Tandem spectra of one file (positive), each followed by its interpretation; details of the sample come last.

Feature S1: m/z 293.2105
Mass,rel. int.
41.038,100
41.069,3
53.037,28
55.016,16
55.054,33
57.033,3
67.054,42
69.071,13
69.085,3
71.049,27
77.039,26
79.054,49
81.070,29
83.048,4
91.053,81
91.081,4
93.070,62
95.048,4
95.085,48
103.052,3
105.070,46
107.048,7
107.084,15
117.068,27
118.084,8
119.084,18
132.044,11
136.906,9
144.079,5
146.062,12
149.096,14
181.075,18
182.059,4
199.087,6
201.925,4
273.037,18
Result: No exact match. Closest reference: Oxandrolone, CC12COC(=O)CC1CCC1C2CCC2(C)C1CCC2(C)O ([M+H]+ 307.2268), shifted by -14.0157 (-CH2). Likely C18H28O3, observed as [M+H]+. The link is tentative. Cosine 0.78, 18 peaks. RT = 6.6 min.
Annotated peaks: 41.038: C3H5+; 55.054: C4H7+; 57.033: C3H5O+; 67.054: C5H7+; 71.049: C4H7O+; 77.039: C6H5+; 79.054: C6H7+; 81.070: C6H9+; 83.048: C5H7O+; 91.053: C7H7+; 93.070: C7H9+; 95.085: C7H11+; 105.070: C8H9+; 119.084: C9H11+

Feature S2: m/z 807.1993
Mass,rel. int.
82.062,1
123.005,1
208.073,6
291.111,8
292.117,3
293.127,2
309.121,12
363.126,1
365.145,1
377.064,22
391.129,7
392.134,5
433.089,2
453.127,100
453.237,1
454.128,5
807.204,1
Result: No confident match or formula. RT = 6.8 min

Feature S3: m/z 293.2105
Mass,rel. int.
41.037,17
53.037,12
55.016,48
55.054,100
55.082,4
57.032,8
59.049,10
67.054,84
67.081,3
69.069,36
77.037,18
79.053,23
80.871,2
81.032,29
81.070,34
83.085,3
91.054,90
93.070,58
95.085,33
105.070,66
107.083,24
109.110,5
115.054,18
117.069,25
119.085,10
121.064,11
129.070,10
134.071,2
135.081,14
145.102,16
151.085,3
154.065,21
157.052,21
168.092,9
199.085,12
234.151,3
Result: Ion formula C18H29O3+; adduct and structure open. (p = 1.00). RT = 6.6 min.
Annotated peaks: 53.037: C4H5+; 55.054: C4H7+; 57.032: C3H5O+; 59.049: C3H7O+; 67.054: C5H7+; 69.069: C5H9+; 79.053: C6H7+; 81.032: C5H5O+; 81.070: C6H9+; 91.054: C7H7+; 93.070: C7H9+; 95.085: C7H11+; 105.070: C8H9+; 115.054: C9H7+; 117.069: C9H9+; 119.085: C9H11+; 121.064: C8H9O+; 129.070: C10H9+; 135.081: C9H11O+; 145.102: C11H13+

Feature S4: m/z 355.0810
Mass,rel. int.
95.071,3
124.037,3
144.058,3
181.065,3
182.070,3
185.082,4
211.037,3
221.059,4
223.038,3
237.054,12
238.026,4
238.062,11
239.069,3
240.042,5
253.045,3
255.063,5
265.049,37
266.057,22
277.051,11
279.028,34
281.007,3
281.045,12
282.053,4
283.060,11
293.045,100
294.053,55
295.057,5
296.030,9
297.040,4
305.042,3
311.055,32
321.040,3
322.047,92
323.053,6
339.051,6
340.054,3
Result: Likely formula C19H14O7 ([M+H]+, ion C19H15O7+). (p = 0.98). RT = 6.8 min.
Annotated peaks: 221.059: C15H9O2+; 237.054: C15H9O3+; 238.062: C15H10O3+•; 255.063: C15H11O4+; 265.049: C16H9O4+ loss of C3H6O3; 266.057: C16H10O4+•; 281.045: C16H9O5+ loss of C3H6O2; 283.060: C16H11O5+ loss of C3H4O2; 293.045: C17H9O5+ loss of C2H6O2; 294.053: C17H10O5+•; 297.040: C16H9O6+ loss of C3H6O; 311.055: C17H11O6+ loss of C2H4O; 322.047: C18H10O6+•; 323.053: C18H11O6+ loss of CH4O; 339.051: C18H11O7+ loss of CH4

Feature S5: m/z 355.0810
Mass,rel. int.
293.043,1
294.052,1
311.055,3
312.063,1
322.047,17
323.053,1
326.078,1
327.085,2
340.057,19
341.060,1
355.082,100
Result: Likely formula C19H14O7 ([M+H]+, ion C19H15O7+). (p = 0.97). RT = 6.8 min.
Annotated peaks: 311.055: C17H11O6+ loss of C2H4O; 322.047: C18H10O6+•; 327.085: C18H15O6+ loss of CO; 340.057: C18H12O7+•; 355.082: C19H15O7+ precursor
Ranked candidates for C19H14O7 [M+H]+: 16% COc1c2c(c3oc4cccc(O)c4c(=O)c3c1OC)C1C=COC1O2; 7% COc1ccc(O)c2c(=O)c3c(OC)c4c(cc3oc12)C1C=COC1O4; 6% COc1cccc2oc3c4c(c(O)c(OC)c3c(=O)c12)OC1OC=CC41 (in silico); 4% COc1c(O)ccc2oc3c4c(cc(OC)c3c(=O)c12)OC1OC=CC41 (in silico); 67% other

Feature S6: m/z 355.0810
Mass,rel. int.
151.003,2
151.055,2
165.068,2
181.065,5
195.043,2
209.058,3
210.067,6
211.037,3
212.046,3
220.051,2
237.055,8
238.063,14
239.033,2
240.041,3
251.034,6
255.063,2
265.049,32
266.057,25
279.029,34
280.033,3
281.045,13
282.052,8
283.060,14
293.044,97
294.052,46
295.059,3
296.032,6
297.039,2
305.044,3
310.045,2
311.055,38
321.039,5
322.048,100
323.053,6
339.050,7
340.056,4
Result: Likely formula C19H14O7 ([M+H]+, ion C19H15O7+). (p = 0.99). RT = 6.7 min.
Annotated peaks: 181.065: C13H9O+; 237.055: C15H9O3+; 238.063: C15H10O3+•; 265.049: C16H9O4+ loss of C3H6O3; 266.057: C16H10O4+•; 281.045: C16H9O5+ loss of C3H6O2; 283.060: C16H11O5+ loss of C3H4O2; 293.044: C17H9O5+ loss of C2H6O2; 294.052: C17H10O5+•; 311.055: C17H11O6+ loss of C2H4O; 322.048: C18H10O6+•; 339.050: C18H11O7+ loss of CH4

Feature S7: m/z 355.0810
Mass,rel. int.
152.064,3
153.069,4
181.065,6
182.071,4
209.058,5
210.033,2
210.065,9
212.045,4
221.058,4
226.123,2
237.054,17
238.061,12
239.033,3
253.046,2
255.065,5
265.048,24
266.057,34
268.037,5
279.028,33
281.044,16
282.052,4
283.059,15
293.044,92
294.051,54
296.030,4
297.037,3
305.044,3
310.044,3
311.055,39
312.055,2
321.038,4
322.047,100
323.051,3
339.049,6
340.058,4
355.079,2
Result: Likely formula C19H14O7 ([M+H]+, ion C19H15O7+). (p = 0.98). RT = 6.8 min.
Annotated peaks: 181.065: C13H9O+; 209.058: C14H9O2+; 237.054: C15H9O3+; 238.061: C15H10O3+•; 255.065: C15H11O4+; 265.048: C16H9O4+ loss of C3H6O3; 266.057: C16H10O4+•; 281.044: C16H9O5+ loss of C3H6O2; 283.059: C16H11O5+ loss of C3H4O2; 293.044: C17H9O5+ loss of C2H6O2; 294.051: C17H10O5+•; 311.055: C17H11O6+ loss of C2H4O; 322.047: C18H10O6+•; 339.049: C18H11O7+ loss of CH4; 355.079: C19H15O7+ precursor

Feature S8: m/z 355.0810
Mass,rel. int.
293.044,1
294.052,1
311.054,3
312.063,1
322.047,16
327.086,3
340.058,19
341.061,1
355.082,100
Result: Likely formula C19H14O7 ([M+H]+, ion C19H15O7+). (p = 0.97). RT = 6.7 min.
Annotated peaks: 293.044: C17H9O5+ loss of C2H6O2; 311.054: C17H11O6+ loss of C2H4O; 322.047: C18H10O6+•; 327.086: C18H15O6+ loss of CO; 340.058: C18H12O7+•; 355.082: C19H15O7+ precursor
Ranked candidates for C19H14O7 [M+H]+: 16% COc1c2c(c3oc4cccc(O)c4c(=O)c3c1OC)C1C=COC1O2; 7% COc1ccc(O)c2c(=O)c3c(OC)c4c(cc3oc12)C1C=COC1O4; 6% COc1cccc2oc3c4c(c(O)c(OC)c3c(=O)c12)OC1OC=CC41 (in silico); 4% COc1c(O)ccc2oc3c4c(cc(OC)c3c(=O)c12)OC1OC=CC41 (in silico); 67% other

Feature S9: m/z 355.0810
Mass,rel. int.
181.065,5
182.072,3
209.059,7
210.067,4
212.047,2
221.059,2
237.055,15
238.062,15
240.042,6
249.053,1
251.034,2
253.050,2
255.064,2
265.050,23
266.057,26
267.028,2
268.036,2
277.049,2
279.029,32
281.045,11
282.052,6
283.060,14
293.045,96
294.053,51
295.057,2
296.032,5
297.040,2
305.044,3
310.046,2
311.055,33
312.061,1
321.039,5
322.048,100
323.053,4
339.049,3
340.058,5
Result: Likely formula C19H14O7 ([M+H]+, ion C19H15O7+). (p = 0.99). RT = 6.7 min.
Annotated peaks: 181.065: C13H9O+; 209.059: C14H9O2+; 237.055: C15H9O3+; 238.062: C15H10O3+•; 265.050: C16H9O4+ loss of C3H6O3; 266.057: C16H10O4+•; 281.045: C16H9O5+ loss of C3H6O2; 283.060: C16H11O5+ loss of C3H4O2; 293.045: C17H9O5+ loss of C2H6O2; 294.053: C17H10O5+•; 311.055: C17H11O6+ loss of C2H4O; 322.048: C18H10O6+•

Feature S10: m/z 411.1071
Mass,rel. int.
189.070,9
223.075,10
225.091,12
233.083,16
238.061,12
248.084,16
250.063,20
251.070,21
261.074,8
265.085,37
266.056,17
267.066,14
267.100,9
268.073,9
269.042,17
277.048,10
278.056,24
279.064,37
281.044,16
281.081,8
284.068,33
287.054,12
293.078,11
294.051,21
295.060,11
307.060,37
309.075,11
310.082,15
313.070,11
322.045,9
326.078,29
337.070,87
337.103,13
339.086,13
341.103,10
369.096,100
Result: Likely formula C22H18O8 ([M+H]+, ion C22H19O8+). (p = 0.91). RT = 6.8 min.
Annotated peaks: 189.070: C15H9+; 223.075: C15H11O2+; 225.091: C15H13O2+; 238.061: C15H10O3+•; 248.084: C17H12O2+•; 250.063: C16H10O3+•; 251.070: C16H11O3+; 261.074: C14H13O5+; 265.085: C17H13O3+; 266.056: C16H10O4+•; 267.066: C16H11O4+; 267.100: C17H15O3+; 269.042: C15H9O5+; 277.048: C17H9O4+; 278.056: C17H10O4+•; 279.064: C17H11O4+; 281.044: C16H9O5+; 281.081: C17H13O4+; 284.068: C16H12O5+•; 287.054: C15H11O6+; 294.051: C17H10O5+•; 295.060: C17H11O5+; 307.060: C18H11O5+; 309.075: C18H13O5+; 310.082: C18H14O5+•; 313.070: C17H13O6+ loss of C5H6O2; 326.078: C18H14O6+•; 337.070: C19H13O6+ loss of C3H6O2; 339.086: C19H15O6+ loss of C3H4O2; 341.103: C19H17O6+ loss of C3H2O2; 369.096: C20H17O7+ loss of C2H2O

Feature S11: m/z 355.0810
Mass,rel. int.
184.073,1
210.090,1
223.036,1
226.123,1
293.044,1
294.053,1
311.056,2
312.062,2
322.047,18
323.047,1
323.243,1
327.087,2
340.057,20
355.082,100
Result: Likely formula C19H14O7 ([M+H]+, ion C19H15O7+). (p = 0.97). RT = 6.8 min.
Annotated peaks: 322.047: C18H10O6+•; 327.087: C18H15O6+ loss of CO; 340.057: C18H12O7+•; 355.082: C19H15O7+ precursor
Ranked candidates for C19H14O7 [M+H]+: 16% COc1c2c(c3oc4cccc(O)c4c(=O)c3c1OC)C1C=COC1O2; 7% COc1ccc(O)c2c(=O)c3c(OC)c4c(cc3oc12)C1C=COC1O4; 6% COc1cccc2oc3c4c(c(O)c(OC)c3c(=O)c12)OC1OC=CC41 (in silico); 4% COc1c(O)ccc2oc3c4c(cc(OC)c3c(=O)c12)OC1OC=CC41 (in silico); 67% other

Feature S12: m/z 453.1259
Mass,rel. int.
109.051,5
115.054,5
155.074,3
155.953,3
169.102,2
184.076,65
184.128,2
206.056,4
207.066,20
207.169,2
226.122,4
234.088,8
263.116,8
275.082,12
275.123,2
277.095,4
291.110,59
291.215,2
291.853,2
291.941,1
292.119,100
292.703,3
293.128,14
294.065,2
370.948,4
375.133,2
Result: Unknown. RT = 6.8 min

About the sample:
Sample origin: Aspergillus section Flavi
MS platform: Agilent Quadrupole Time-of-Flight LC/MS
This injection: extract: isopropanol:ethyl acetate (1:3) with 1% formic acid; medium: Czapek yeast agar (CYA); material: agar culture plugs; time: 7 days
Dataset: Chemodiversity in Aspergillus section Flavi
